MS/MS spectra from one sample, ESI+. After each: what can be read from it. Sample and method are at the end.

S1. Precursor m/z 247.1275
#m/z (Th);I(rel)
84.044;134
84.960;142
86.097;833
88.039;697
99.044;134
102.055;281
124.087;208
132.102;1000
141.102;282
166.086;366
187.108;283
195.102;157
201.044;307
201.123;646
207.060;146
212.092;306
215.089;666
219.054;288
Ion C10H19N2O5+, likely [M+H]+ of C10H18N2O5; structure open. Likely class: Carboxylic acids and derivatives. RT 0.7 min.
Peak formulas, by exact mass: 212.092 C10H14NO4+ (H2O + NH3 lost); 201.123 C9H17N2O3+ (CH2O2 lost); 187.108 C8H15N2O3+ (C2H4O2 lost); 166.086 C9H12NO2+ (CH7NO3 lost); 141.102 C7H13N2O+ (C3H6O4 lost); 132.102 C6H14NO2+ (C4H5NO3 lost); 102.055 C4H8NO2+ (C6H11NO3 lost); 99.044 C5H7O2+ (C5H12N2O3 lost); 88.039 C3H6NO2+ (C7H13NO3 lost); 86.097 C5H12N+ (C5H7NO5 lost); 84.044 C4H6NO+ (C6H13NO4 lost)
Candidates for C10H18N2O5 [M+H]+, with the chance of each: 0.16 Asp-Ile, CCC(C)C(NC(=O)C(N)CC(=O)O)C(=O)O; 0.10 aspartylleucine, CC(C)CC(NC(=O)C(N)CC(=O)O)C(=O)O; 0.74 something else

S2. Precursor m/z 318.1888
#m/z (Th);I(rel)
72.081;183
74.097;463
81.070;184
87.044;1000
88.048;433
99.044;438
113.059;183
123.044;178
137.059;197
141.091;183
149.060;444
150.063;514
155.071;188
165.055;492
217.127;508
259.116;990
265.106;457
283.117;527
The ion is C13H29NNaO6+. This ion alone may not settle the call. RT 1.4 min.
Peak formulas, by exact mass: 259.116 C10H20NaO6+ (C3H9N lost); 155.071 C8H11O3+ (C5H18NNaO3 lost); 149.060 C9H9O2+ (C4H20NNaO4 lost); 141.091 C8H13O2+ (C5H16NNaO4 lost); 137.059 C8H9O2+ (C5H20NNaO4 lost); 123.044 C7H7O2+ (C6H22NNaO4 lost); 113.059 C6H9O2+; 99.044 C5H7O2+; 87.044 C4H7O2+; 81.070 C6H9+; 74.097 C4H12N+; 72.081 C4H10N+

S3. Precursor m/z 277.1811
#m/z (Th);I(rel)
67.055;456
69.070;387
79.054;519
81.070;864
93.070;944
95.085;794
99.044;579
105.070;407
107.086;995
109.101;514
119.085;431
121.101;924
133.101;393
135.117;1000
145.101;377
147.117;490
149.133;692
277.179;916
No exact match. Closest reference: FA 18:3;O2 ([M+H-H2O]+ 293.2111), shifted by -16.0313 (-CH4). (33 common, 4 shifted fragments) Ion formula C17H25O3+. The formula is firmer than the structure. RT 3.2 min.
Peak formulas, by exact mass: 277.179 C17H25O3+ precursor; 147.117 C11H15+ (C6H10O3 lost); 145.101 C11H13+ (C6H12O3 lost); 135.117 C10H15+ (C7H10O3 lost); 133.101 C10H13+ (C7H12O3 lost); 121.101 C9H13+ (C8H12O3 lost); 119.085 C9H11+ (C8H14O3 lost); 109.101 C8H13+ (C9H12O3 lost); 107.086 C8H11+ (C9H14O3 lost); 105.070 C8H9+ (C9H16O3 lost); 95.085 C7H11+ (C10H14O3 lost); 93.070 C7H9+ (C10H16O3 lost); 81.070 C6H9+ (C11H16O3 lost); 79.054 C6H7+ (C11H18O3 lost); 69.070 C5H9+; 67.055 C5H7+

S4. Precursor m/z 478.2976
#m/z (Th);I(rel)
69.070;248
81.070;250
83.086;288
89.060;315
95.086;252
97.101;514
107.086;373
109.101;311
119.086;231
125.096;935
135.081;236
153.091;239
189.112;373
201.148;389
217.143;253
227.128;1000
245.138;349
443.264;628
Ion C23H44NO9+, likely [M+NH4]+ of C23H40O9; structure open. RT 3.7 min.
Peak formulas, by exact mass: 443.264 C23H39O8+ (H2O + NH3 lost); 245.138 C12H21O5+; 227.128 C12H19O4+; 217.143 C11H21O4+; 201.148 C11H21O3+; 189.112 C9H17O4+; 153.091 C9H13O2+; 135.081 C9H11O+; 125.096 C8H13O+; 119.086 C9H11+; 109.101 C8H13+; 107.086 C8H11+; 97.101 C7H13+; 95.086 C7H11+; 89.060 C4H9O2+; 83.086 C6H11+; 81.070 C6H9+; 69.070 C5H9+

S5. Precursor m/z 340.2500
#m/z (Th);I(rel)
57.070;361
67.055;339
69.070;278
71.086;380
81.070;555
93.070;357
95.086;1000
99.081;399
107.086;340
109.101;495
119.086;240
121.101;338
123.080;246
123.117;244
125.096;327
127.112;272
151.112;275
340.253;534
The ion is C19H34NO4+. This ion alone may not settle the call. RT 4.0 min.
Peak formulas, by exact mass: 151.112 C10H15O+ (C9H19NO3 lost); 127.112 C8H15O+; 125.096 C8H13O+; 123.117 C9H15+; 121.101 C9H13+; 119.086 C9H11+; 109.101 C8H13+; 107.086 C8H11+; 99.081 C6H11O+; 95.086 C7H11+; 93.070 C7H9+; 81.070 C6H9+; 71.086 C5H11+; 69.070 C5H9+; 67.055 C5H7+; 57.070 C4H9+

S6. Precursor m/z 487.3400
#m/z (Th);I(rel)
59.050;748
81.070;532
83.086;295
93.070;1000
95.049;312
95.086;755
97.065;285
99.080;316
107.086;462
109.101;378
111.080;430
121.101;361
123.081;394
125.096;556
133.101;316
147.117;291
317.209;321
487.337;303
The ion is C30H47O5+. RT 4.0 min.
Peak formulas, by exact mass: 487.337 C30H47O5+ precursor; 147.117 C11H15+; 133.101 C10H13+; 125.096 C8H13O+; 121.101 C9H13+; 111.080 C7H11O+; 109.101 C8H13+; 107.086 C8H11+; 99.080 C6H11O+; 97.065 C6H9O+; 95.086 C7H11+; 95.049 C6H7O+; 93.070 C7H9+; 83.086 C6H11+; 81.070 C6H9+; 59.050 C3H7O+

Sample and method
Source: Homo sapiens
Acquired on: Q Exactive
Material: oral cavity swab
Time: day 4
Method: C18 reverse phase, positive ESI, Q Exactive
Extract: ethanol-water (9:1)
Repository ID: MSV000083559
